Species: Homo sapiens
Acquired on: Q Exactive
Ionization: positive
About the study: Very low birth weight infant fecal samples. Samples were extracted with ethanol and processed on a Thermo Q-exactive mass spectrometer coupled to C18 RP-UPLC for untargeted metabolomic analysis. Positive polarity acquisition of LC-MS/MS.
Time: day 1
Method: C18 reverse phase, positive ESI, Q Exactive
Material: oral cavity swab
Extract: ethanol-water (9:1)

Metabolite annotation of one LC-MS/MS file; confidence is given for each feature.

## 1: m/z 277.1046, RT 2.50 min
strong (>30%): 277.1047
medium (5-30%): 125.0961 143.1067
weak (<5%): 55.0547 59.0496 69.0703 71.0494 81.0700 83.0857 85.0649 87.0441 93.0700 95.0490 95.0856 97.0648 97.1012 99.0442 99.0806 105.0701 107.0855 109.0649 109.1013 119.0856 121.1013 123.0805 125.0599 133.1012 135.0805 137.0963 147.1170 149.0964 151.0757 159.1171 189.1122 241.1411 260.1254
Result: Ion C13H18NaO5+, likely [M+Na]+ of C13H18O5; structure open. Estimated probability 0.95.
Peak assignments: 55.0547 C4H7+; 59.0496 C3H7O+; 69.0703 C5H9+; 71.0494 C4H7O+; 81.0700 C6H9+ (loss of C7H9NaO5); 83.0857 C6H11+ (loss of C7H7NaO5); 85.0649 C5H9O+ (loss of C8H9NaO4); 87.0441 C4H7O2+ (loss of C9H11NaO3); 93.0700 C7H9+ (loss of C6H9NaO5); 95.0490 C6H7O+ (loss of C7H11NaO4); 95.0856 C7H11+ (loss of C6H7NaO5); 97.0648 C6H9O+ (loss of C7H9NaO4); 97.1012 C7H13+ (loss of C6H5NaO5); 99.0442 C5H7O2+ (loss of C8H11NaO3); 99.0806 C6H11O+ (loss of C7H7NaO4); 105.0701 C8H9+ (loss of C5H9NaO5); 107.0855 C8H11+ (loss of C5H7NaO5); 109.0649 C7H9O+ (loss of C6H9NaO4); 109.1013 C8H13+ (loss of C5H5NaO5); 119.0856 C9H11+ (loss of C4H7NaO5); 121.1013 C9H13+ (loss of C4H5NaO5); 125.0599 C7H9O2+ (loss of C6H9NaO3); 133.1012 C10H13+ (loss of C3H5NaO5); 137.0963 C9H13O+ (loss of C4H5NaO4); 143.1067 C8H15O2+ (loss of C5H3NaO3); 147.1170 C11H15+ (loss of C2H3NaO5); 149.0964 C10H13O+ (loss of C3H5NaO4); 151.0757 C9H11O2+ (loss of C4H7NaO3); 159.1171 C12H15+ (loss of CH3NaO5); 189.1122 C9H17O4+ (loss of C4HNaO); 277.1047 precursor

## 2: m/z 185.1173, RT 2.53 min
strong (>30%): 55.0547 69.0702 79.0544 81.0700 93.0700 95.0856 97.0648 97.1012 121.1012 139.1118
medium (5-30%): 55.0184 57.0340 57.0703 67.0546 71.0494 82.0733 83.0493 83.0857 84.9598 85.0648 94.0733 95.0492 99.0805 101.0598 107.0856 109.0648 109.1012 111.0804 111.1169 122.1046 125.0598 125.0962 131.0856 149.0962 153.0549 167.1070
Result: Ion C10H17O3+, likely [M+H]+ of C10H16O3; structure open. Estimated probability 0.78.
Peak assignments: 55.0184 C3H3O+ (loss of C7H14O2); 55.0547 C4H7+ (loss of C6H10O3); 57.0340 C3H5O+ (loss of C7H12O2); 57.0703 C4H9+ (loss of C6H8O3); 67.0546 C5H7+ (loss of C5H10O3); 69.0702 C5H9+ (loss of C5H8O3); 71.0494 C4H7O+ (loss of C6H10O2); 79.0544 C6H7+ (loss of C4H10O3); 81.0700 C6H9+ (loss of C4H8O3); 83.0493 C5H7O+ (loss of C5H10O2); 83.0857 C6H11+ (loss of C4H6O3); 85.0648 C5H9O+ (loss of C5H8O2); 93.0700 C7H9+ (loss of C3H8O3); 95.0492 C6H7O+ (loss of C4H10O2); 95.0856 C7H11+ (loss of C3H6O3); 97.0648 C6H9O+ (loss of C4H8O2); 97.1012 C7H13+ (loss of C3H4O3); 99.0805 C6H11O+ (loss of C4H6O2); 101.0598 C5H9O2+ (loss of C5H8O); 107.0856 C8H11+ (loss of C2H6O3); 109.0648 C7H9O+ (loss of C3H8O2); 109.1012 C8H13+ (loss of C2H4O3); 111.0804 C7H11O+ (loss of C3H6O2); 111.1169 C8H15+ (loss of C2H2O3); 121.1012 C9H13+ (loss of CH2O2 + H2O); 125.0598 C7H9O2+ (loss of C3H8O); 131.0856 C10H11+ (loss of 3 H2O); 139.1118 C9H15O+ (loss of CH2O2); 149.0962 C10H13O+ (loss of 2 H2O); 167.1070 C10H15O2+ (loss of H2O)
Chance of each structure: Sebacic acid, O=C(O)CCCCCCCCC(=O)O as [M+H-H2O]+, p=18%; oxacycloundecane-2,11-dione, O=C1CCCCCCCCC(=O)O1 as [M+H]+, p=3%; something else, p=79%

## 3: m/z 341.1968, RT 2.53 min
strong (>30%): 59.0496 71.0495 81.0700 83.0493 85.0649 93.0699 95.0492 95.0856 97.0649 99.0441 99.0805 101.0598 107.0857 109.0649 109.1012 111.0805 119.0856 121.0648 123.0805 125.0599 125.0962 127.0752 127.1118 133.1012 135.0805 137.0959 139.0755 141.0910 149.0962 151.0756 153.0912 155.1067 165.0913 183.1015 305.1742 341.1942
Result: Ion formula C18H29O6+; adduct and structure open. This ion alone may not settle the call. Estimated probability 0.96.
Peak assignments: 59.0496 C3H7O+; 71.0495 C4H7O+; 81.0700 C6H9+; 83.0493 C5H7O+; 85.0649 C5H9O+; 93.0699 C7H9+; 95.0492 C6H7O+; 95.0856 C7H11+; 97.0649 C6H9O+; 99.0441 C5H7O2+; 99.0805 C6H11O+; 101.0598 C5H9O2+; 107.0857 C8H11+; 109.0649 C7H9O+; 109.1012 C8H13+; 111.0805 C7H11O+; 119.0856 C9H11+; 121.0648 C8H9O+; 125.0599 C7H9O2+; 127.0752 C7H11O2+; 127.1118 C8H15O+; 133.1012 C10H13+; 137.0959 C9H13O+; 139.0755 C8H11O2+; 141.0910 C8H13O2+; 149.0962 C10H13O+ (loss of C8H16O5); 151.0756 C9H11O2+ (loss of C9H18O4); 153.0912 C9H13O2+ (loss of C9H16O4); 155.1067 C9H15O2+ (loss of C9H14O4); 165.0913 C10H13O2+ (loss of C8H16O4); 183.1015 C10H15O3+ (loss of C8H14O3); 305.1742 C18H25O4+ (loss of 2 H2O); 341.1942 precursor

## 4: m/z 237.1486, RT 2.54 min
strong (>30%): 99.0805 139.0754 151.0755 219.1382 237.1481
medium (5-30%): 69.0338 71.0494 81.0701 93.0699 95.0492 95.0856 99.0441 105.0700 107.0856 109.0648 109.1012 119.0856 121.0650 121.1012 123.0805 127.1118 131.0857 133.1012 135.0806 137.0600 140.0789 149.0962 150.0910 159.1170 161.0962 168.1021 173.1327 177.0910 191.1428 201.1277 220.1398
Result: Ion formula C14H21O3+; adduct and structure open. Estimated probability 1.00.
Peak assignments: 69.0338 C4H5O+ (loss of C10H16O2); 71.0494 C4H7O+ (loss of C10H14O2); 81.0701 C6H9+ (loss of C8H12O3); 93.0699 C7H9+ (loss of C7H12O3); 95.0492 C6H7O+ (loss of C8H14O2); 95.0856 C7H11+ (loss of C7H10O3); 99.0441 C5H7O2+ (loss of C9H14O); 99.0805 C6H11O+ (loss of C8H10O2); 105.0700 C8H9+ (loss of C6H12O3); 107.0856 C8H11+ (loss of C6H10O3); 109.0648 C7H9O+ (loss of C7H12O2); 109.1012 C8H13+ (loss of C6H8O3); 119.0856 C9H11+ (loss of C5H10O3); 121.0650 C8H9O+ (loss of C6H12O2); 121.1012 C9H13+ (loss of C5H8O3); 127.1118 C8H15O+ (loss of C6H6O2); 131.0857 C10H11+ (loss of C4H10O3); 133.1012 C10H13+ (loss of C4H8O3); 137.0600 C8H9O2+ (loss of C6H12O); 139.0754 C8H11O2+ (loss of C6H10O); 149.0962 C10H13O+ (loss of C4H8O2); 151.0755 C9H11O2+ (loss of C5H10O); 159.1170 C12H15+ (loss of C2H6O3); 161.0962 C11H13O+ (loss of C3H8O2); 173.1327 C13H17+ (loss of CH2O2 + H2O); 177.0910 C11H13O2+ (loss of C3H8O); 191.1428 C13H19O+ (loss of CH2O2); 201.1277 C14H17O+ (loss of 2 H2O); 219.1382 C14H19O2+ (loss of H2O); 237.1481 precursor

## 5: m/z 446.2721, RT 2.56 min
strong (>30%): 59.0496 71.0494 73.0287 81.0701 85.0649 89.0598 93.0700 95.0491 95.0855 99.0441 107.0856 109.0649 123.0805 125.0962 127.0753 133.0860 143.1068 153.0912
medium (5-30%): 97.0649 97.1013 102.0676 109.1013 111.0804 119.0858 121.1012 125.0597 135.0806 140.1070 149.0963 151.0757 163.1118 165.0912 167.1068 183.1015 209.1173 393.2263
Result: Ion formula C22H40NO8+; adduct and structure open. Estimated probability 0.93.
Peak assignments: 59.0496 C3H7O+; 71.0494 C4H7O+; 73.0287 C3H5O2+; 81.0701 C6H9+; 85.0649 C5H9O+; 89.0598 C4H9O2+; 93.0700 C7H9+; 95.0491 C6H7O+; 95.0855 C7H11+; 97.0649 C6H9O+; 97.1013 C7H13+; 99.0441 C5H7O2+; 107.0856 C8H11+; 109.0649 C7H9O+; 109.1013 C8H13+; 111.0804 C7H11O+; 119.0858 C9H11+; 121.1012 C9H13+; 125.0597 C7H9O2+; 127.0753 C7H11O2+; 133.0860 C6H13O3+; 143.1068 C8H15O2+; 149.0963 C10H13O+; 151.0757 C9H11O2+; 153.0912 C9H13O2+; 163.1118 C11H15O+; 165.0912 C10H13O2+; 167.1068 C10H15O2+; 183.1015 C10H15O3+; 209.1173 C12H17O3+; 393.2263 C22H33O6+ (loss of 2 H2O + NH3)

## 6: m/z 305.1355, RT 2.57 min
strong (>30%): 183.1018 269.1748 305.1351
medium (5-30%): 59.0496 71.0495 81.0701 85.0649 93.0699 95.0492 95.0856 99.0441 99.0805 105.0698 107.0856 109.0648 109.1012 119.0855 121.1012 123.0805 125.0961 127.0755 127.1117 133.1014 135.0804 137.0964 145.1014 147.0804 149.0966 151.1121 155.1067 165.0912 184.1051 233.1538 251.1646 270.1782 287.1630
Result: Ion C15H22NaO5+, likely [M+Na]+ of C15H22O5; structure open. Estimated probability 0.92.
Peak assignments: 59.0496 C3H7O+; 71.0495 C4H7O+; 81.0701 C6H9+; 85.0649 C5H9O+; 93.0699 C7H9+; 95.0492 C6H7O+; 95.0856 C7H11+; 99.0441 C5H7O2+; 99.0805 C6H11O+; 105.0698 C8H9+; 107.0856 C8H11+ (loss of C7H11NaO5); 109.0648 C7H9O+ (loss of C8H13NaO4); 109.1012 C8H13+ (loss of C7H9NaO5); 119.0855 C9H11+ (loss of C6H11NaO5); 121.1012 C9H13+ (loss of C6H9NaO5); 127.0755 C7H11O2+ (loss of C8H11NaO3); 127.1117 C8H15O+ (loss of C7H7NaO4); 133.1014 C10H13+ (loss of C5H9NaO5); 137.0964 C9H13O+ (loss of C6H9NaO4); 145.1014 C11H13+ (loss of C4H9NaO5); 147.0804 C10H11O+ (loss of C5H11NaO4); 149.0966 C10H13O+ (loss of C5H9NaO4); 151.1121 C10H15O+ (loss of C5H7NaO4); 155.1067 C9H15O2+ (loss of C6H7NaO3); 165.0912 C10H13O2+ (loss of C5H9NaO3); 183.1018 C10H15O3+ (loss of C5H7NaO2); 305.1351 precursor
Chance of each structure for C15H22O5 [M+Na]+: artemisinin, CC1CCC2C(C)C(=O)OC3OC4(C)CCC1C32OO4, p=20%; something else, p=80%

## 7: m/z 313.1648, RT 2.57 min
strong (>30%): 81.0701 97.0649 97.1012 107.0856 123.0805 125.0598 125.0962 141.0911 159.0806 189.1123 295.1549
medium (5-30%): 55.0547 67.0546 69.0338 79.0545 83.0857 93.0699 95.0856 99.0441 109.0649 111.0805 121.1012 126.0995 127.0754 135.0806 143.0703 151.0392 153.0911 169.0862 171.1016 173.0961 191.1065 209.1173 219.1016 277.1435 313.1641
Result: Ion formula probably C16H25O6+. Estimated probability 0.56.
Peak assignments: 55.0547 C4H7+; 67.0546 C5H7+; 69.0338 C4H5O+; 79.0545 C6H7+; 81.0701 C6H9+; 83.0857 C6H11+; 93.0699 C7H9+; 95.0856 C7H11+; 97.0649 C6H9O+; 97.1012 C7H13+; 99.0441 C5H7O2+; 107.0856 C8H11+; 109.0649 C7H9O+; 111.0805 C7H11O+; 121.1012 C9H13+ (loss of C7H12O6); 125.0598 C7H9O2+ (loss of C9H16O4); 127.0754 C7H11O2+ (loss of C9H14O4); 141.0911 C8H13O2+ (loss of C8H12O4); 143.0703 C7H11O3+ (loss of C9H14O3); 151.0392 C8H7O3+ (loss of C8H18O3); 153.0911 C9H13O2+ (loss of C7H12O4); 159.0806 C11H11O+ (loss of C5H14O5); 169.0862 C9H13O3+ (loss of C7H12O3); 171.1016 C9H15O3+ (loss of C7H10O3); 189.1123 C9H17O4+ (loss of C7H8O2); 191.1065 C12H15O2+ (loss of C4H10O4); 209.1173 C12H17O3+ (loss of C4H8O3); 219.1016 C13H15O3+ (loss of C3H10O3); 277.1435 C16H21O4+ (loss of 2 H2O); 295.1549 C16H23O5+ (loss of H2O); 313.1641 precursor

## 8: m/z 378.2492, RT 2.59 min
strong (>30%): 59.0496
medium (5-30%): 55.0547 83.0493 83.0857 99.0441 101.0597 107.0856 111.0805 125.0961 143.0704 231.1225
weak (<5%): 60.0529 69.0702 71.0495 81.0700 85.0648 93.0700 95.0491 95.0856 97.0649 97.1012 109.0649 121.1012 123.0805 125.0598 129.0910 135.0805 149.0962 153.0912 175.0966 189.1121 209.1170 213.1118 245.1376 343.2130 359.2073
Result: Ion C18H36NO7+, likely [M+NH4]+ of C18H32O7; structure open. Estimated probability 0.97.
Peak assignments: 55.0547 C4H7+; 59.0496 C3H7O+; 69.0702 C5H9+; 83.0493 C5H7O+; 83.0857 C6H11+; 93.0700 C7H9+; 97.1012 C7H13+; 99.0441 C5H7O2+; 101.0597 C5H9O2+; 107.0856 C8H11+; 109.0649 C7H9O+; 111.0805 C7H11O+; 143.0704 C7H11O3+; 175.0966 C8H15O4+; 231.1225 C11H19O5+ (loss of C7H17NO2); 343.2130 C18H31O6+ (loss of H2O + NH3)

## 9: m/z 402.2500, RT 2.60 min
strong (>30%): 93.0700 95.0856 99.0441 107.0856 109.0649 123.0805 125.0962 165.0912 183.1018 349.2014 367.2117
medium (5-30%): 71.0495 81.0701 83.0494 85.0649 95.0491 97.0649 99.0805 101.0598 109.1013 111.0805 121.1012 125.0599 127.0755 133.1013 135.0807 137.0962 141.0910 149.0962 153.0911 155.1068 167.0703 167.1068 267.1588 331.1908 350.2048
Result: Ion C20H36NO7+, likely [M+NH4]+ of C20H32O7; structure open. Estimated probability 0.98.
Peak assignments: 71.0495 C4H7O+; 81.0701 C6H9+; 83.0494 C5H7O+; 85.0649 C5H9O+; 93.0700 C7H9+; 95.0491 C6H7O+; 95.0856 C7H11+; 97.0649 C6H9O+; 99.0441 C5H7O2+; 99.0805 C6H11O+; 101.0598 C5H9O2+; 107.0856 C8H11+; 109.0649 C7H9O+; 109.1013 C8H13+; 111.0805 C7H11O+; 121.1012 C9H13+; 125.0599 C7H9O2+; 127.0755 C7H11O2+; 133.1013 C10H13+; 137.0962 C9H13O+; 141.0910 C8H13O2+; 149.0962 C10H13O+; 153.0911 C9H13O2+; 155.1068 C9H15O2+; 165.0912 C10H13O2+; 167.0703 C9H11O3+; 167.1068 C10H15O2+; 183.1018 C10H15O3+; 267.1588 C15H23O4+ (loss of C5H13NO3); 331.1908 C20H27O4+ (loss of H9NO3); 349.2014 C20H29O5+ (loss of 2 H2O + NH3); 367.2117 C20H31O6+ (loss of H2O + NH3)

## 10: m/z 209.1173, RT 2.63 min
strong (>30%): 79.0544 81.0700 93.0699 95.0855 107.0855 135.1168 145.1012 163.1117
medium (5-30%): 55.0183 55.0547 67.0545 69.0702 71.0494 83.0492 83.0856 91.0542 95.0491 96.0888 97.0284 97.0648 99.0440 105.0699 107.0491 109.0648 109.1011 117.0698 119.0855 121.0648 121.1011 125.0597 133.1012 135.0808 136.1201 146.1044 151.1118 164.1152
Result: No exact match. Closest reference: Dihydroactinidiolide, CC1(C)CCCC2(C)OC(=O)C=C12 ([M+H]+ 181.1223), shifted by +27.9949 (+CO). So [M+H]+ of C12H16O3. The scaffold is a hypothesis.
Peak assignments: 55.0183 C3H3O+ (loss of C9H14O2); 55.0547 C4H7+ (loss of C8H10O3); 67.0545 C5H7+ (loss of C7H10O3); 69.0702 C5H9+ (loss of C7H8O3); 71.0494 C4H7O+ (loss of C8H10O2); 79.0544 C6H7+ (loss of C6H10O3); 81.0700 C6H9+ (loss of C6H8O3); 83.0492 C5H7O+ (loss of C7H10O2); 91.0542 C7H7+ (loss of C5H10O3); 93.0699 C7H9+ (loss of C5H8O3); 95.0491 C6H7O+ (loss of C6H10O2); 95.0855 C7H11+ (loss of C5H6O3); 97.0284 C5H5O2+ (loss of C7H12O); 97.0648 C6H9O+ (loss of C6H8O2); 105.0699 C8H9+ (loss of C4H8O3); 107.0491 C7H7O+ (loss of C5H10O2); 107.0855 C8H11+ (loss of C4H6O3); 109.0648 C7H9O+ (loss of C5H8O2); 109.1011 C8H13+ (loss of C4H4O3); 117.0698 C9H9+ (loss of C3H8O3); 119.0855 C9H11+ (loss of C3H6O3); 121.0648 C8H9O+ (loss of C4H8O2); 121.1011 C9H13+ (loss of C3H4O3); 125.0597 C7H9O2+ (loss of C5H8O); 135.1168 C10H15+ (loss of C2H2O3); 145.1012 C11H13+ (loss of CH2O2 + H2O); 163.1117 C11H15O+ (loss of CH2O2)

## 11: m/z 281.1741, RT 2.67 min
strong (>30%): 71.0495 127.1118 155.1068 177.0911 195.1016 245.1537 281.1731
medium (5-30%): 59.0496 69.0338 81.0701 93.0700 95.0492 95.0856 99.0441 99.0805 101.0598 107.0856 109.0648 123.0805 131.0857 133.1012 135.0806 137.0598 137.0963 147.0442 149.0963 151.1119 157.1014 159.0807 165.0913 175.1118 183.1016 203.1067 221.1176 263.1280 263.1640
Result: Ion formula C16H25O4+; adduct and structure open. Estimated probability 0.99.
Peak assignments: 59.0496 C3H7O+; 69.0338 C4H5O+; 71.0495 C4H7O+; 81.0701 C6H9+; 93.0700 C7H9+ (loss of C9H16O4); 95.0492 C6H7O+ (loss of C10H18O3); 95.0856 C7H11+ (loss of C9H14O4); 99.0441 C5H7O2+ (loss of C11H18O2); 99.0805 C6H11O+ (loss of C10H14O3); 101.0598 C5H9O2+ (loss of C11H16O2); 107.0856 C8H11+ (loss of C8H14O4); 109.0648 C7H9O+ (loss of C9H16O3); 127.1118 C8H15O+ (loss of C8H10O3); 131.0857 C10H11+ (loss of C6H14O4); 133.1012 C10H13+ (loss of C6H12O4); 137.0598 C8H9O2+ (loss of C8H16O2); 137.0963 C9H13O+ (loss of C7H12O3); 147.0442 C9H7O2+ (loss of C7H18O2); 149.0963 C10H13O+ (loss of C6H12O3); 151.1119 C10H15O+ (loss of C6H10O3); 155.1068 C9H15O2+ (loss of C7H10O2); 165.0913 C10H13O2+ (loss of C6H12O2); 175.1118 C12H15O+ (loss of C4H10O3); 177.0911 C11H13O2+ (loss of C5H12O2); 183.1016 C10H15O3+ (loss of C6H10O); 195.1016 C11H15O3+ (loss of C5H10O); 203.1067 C13H15O2+ (loss of C3H10O2); 221.1176 C13H17O3+ (loss of C3H8O); 245.1537 C16H21O2+ (loss of 2 H2O); 263.1640 C16H23O3+ (loss of H2O); 281.1731 precursor

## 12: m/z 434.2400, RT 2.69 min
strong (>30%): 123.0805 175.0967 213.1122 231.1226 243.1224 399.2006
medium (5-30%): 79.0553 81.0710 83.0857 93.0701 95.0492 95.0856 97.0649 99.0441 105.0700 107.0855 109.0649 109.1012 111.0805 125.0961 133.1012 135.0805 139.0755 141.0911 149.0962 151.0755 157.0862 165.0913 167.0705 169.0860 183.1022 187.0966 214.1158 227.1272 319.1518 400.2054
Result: Ion C20H36NO9+, likely [M+NH4]+ of C20H32O9; structure open. Estimated probability 0.97.
Peak assignments: 79.0553 C6H7+; 81.0710 C6H9+; 83.0857 C6H11+; 93.0701 C7H9+; 95.0492 C6H7O+; 95.0856 C7H11+; 97.0649 C6H9O+; 99.0441 C5H7O2+; 105.0700 C8H9+; 107.0855 C8H11+; 109.0649 C7H9O+; 109.1012 C8H13+; 111.0805 C7H11O+; 133.1012 C10H13+; 139.0755 C8H11O2+; 141.0911 C8H13O2+; 149.0962 C10H13O+; 151.0755 C9H11O2+; 157.0862 C8H13O3+; 165.0913 C10H13O2+; 167.0705 C9H11O3+; 169.0860 C9H13O3+; 175.0967 C8H15O4+; 183.1022 C10H15O3+; 187.0966 C9H15O4+; 213.1122 C11H17O4+; 227.1272 C12H19O4+; 231.1226 C11H19O5+; 243.1224 C12H19O5+ (loss of C8H17NO4); 399.2006 C20H31O8+ (loss of H2O + NH3)

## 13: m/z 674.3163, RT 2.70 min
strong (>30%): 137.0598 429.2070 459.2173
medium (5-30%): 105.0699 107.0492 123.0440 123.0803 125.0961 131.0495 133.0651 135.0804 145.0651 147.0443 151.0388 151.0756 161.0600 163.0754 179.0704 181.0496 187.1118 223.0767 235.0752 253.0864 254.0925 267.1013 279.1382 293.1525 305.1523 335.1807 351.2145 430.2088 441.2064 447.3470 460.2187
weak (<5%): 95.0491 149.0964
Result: No annotation.

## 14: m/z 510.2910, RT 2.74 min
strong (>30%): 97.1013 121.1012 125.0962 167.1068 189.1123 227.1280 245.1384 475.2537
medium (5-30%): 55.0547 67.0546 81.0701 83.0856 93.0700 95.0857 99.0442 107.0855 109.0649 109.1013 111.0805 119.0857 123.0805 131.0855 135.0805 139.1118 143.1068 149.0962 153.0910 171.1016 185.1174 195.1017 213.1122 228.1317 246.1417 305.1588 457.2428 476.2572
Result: Ion C23H44NO11+, likely [M+NH4]+ of C23H40O11; structure open. Estimated probability 1.00.
Peak assignments: 55.0547 C4H7+; 67.0546 C5H7+; 81.0701 C6H9+; 83.0856 C6H11+; 93.0700 C7H9+; 95.0857 C7H11+; 97.1013 C7H13+; 99.0442 C5H7O2+; 107.0855 C8H11+; 109.0649 C7H9O+; 109.1013 C8H13+; 111.0805 C7H11O+; 119.0857 C9H11+; 121.1012 C9H13+; 131.0855 C10H11+; 139.1118 C9H15O+; 143.1068 C8H15O2+; 149.0962 C10H13O+; 153.0910 C9H13O2+; 167.1068 C10H15O2+; 171.1016 C9H15O3+; 185.1174 C10H17O3+; 189.1123 C9H17O4+; 195.1017 C11H15O3+; 213.1122 C11H17O4+; 227.1280 C12H19O4+; 245.1384 C12H21O5+; 305.1588 C14H25O7+; 457.2428 C23H37O9+ (loss of 2 H2O + NH3); 475.2537 C23H39O10+ (loss of H2O + NH3)

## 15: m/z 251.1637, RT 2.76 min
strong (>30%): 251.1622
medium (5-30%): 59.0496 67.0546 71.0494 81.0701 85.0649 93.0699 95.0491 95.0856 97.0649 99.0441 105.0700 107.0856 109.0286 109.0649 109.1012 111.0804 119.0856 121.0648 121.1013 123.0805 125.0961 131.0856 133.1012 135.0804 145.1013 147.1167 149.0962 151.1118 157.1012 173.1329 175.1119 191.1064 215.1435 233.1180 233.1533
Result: No confident match or formula.

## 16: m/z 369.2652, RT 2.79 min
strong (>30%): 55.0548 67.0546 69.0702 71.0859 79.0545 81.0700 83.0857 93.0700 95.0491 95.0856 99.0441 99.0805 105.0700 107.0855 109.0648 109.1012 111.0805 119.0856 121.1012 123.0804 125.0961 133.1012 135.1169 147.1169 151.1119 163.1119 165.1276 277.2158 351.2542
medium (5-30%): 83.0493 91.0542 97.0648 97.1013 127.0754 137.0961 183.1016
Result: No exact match. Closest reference: Sterebin A, CC(=O)C=CC1C(C)(O)C(O)C(O)C2C(C)(C)CCCC21C ([M+H]+ 311.2217), shifted by +58.0419 (+C3H6O). Ion C21H37O5+, neutral C21H36O5. The link is tentative.
Peak assignments: 55.0548 C4H7+; 67.0546 C5H7+; 69.0702 C5H9+; 71.0859 C5H11+; 79.0545 C6H7+; 81.0700 C6H9+; 83.0493 C5H7O+; 83.0857 C6H11+; 91.0542 C7H7+; 93.0700 C7H9+; 95.0491 C6H7O+; 95.0856 C7H11+; 97.0648 C6H9O+; 97.1013 C7H13+; 99.0441 C5H7O2+; 105.0700 C8H9+; 107.0855 C8H11+; 109.0648 C7H9O+; 109.1012 C8H13+; 111.0805 C7H11O+; 119.0856 C9H11+; 121.1012 C9H13+; 127.0754 C7H11O2+; 133.1012 C10H13+; 135.1169 C10H15+; 137.0961 C9H13O+; 147.1169 C11H15+; 151.1119 C10H15O+; 163.1119 C11H15O+; 165.1276 C11H17O+

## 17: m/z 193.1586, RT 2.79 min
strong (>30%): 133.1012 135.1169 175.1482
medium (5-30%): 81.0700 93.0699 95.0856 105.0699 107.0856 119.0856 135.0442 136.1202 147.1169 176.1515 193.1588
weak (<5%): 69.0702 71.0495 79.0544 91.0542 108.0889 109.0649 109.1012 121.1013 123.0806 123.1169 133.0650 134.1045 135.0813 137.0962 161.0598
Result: Ion formula C13H21O+; adduct and structure open. Estimated probability 1.00.
Peak assignments: 81.0700 C6H9+ (loss of C7H12O); 93.0699 C7H9+ (loss of C6H12O); 95.0856 C7H11+ (loss of C6H10O); 105.0699 C8H9+ (loss of C5H12O); 107.0856 C8H11+ (loss of C5H10O); 119.0856 C9H11+ (loss of C4H10O); 123.1169 C9H15+ (loss of C4H6O); 133.1012 C10H13+ (loss of C3H8O); 135.1169 C10H15+ (loss of C3H6O); 137.0962 C9H13O+ (loss of C4H8); 147.1169 C11H15+ (loss of C2H6O); 175.1482 C13H19+ (loss of H2O); 193.1588 precursor

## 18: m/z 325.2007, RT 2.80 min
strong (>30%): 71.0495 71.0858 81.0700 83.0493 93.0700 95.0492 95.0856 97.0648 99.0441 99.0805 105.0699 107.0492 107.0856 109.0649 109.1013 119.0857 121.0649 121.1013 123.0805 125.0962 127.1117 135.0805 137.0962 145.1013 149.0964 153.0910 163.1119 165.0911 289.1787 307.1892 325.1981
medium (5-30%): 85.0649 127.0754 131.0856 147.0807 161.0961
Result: No annotation.
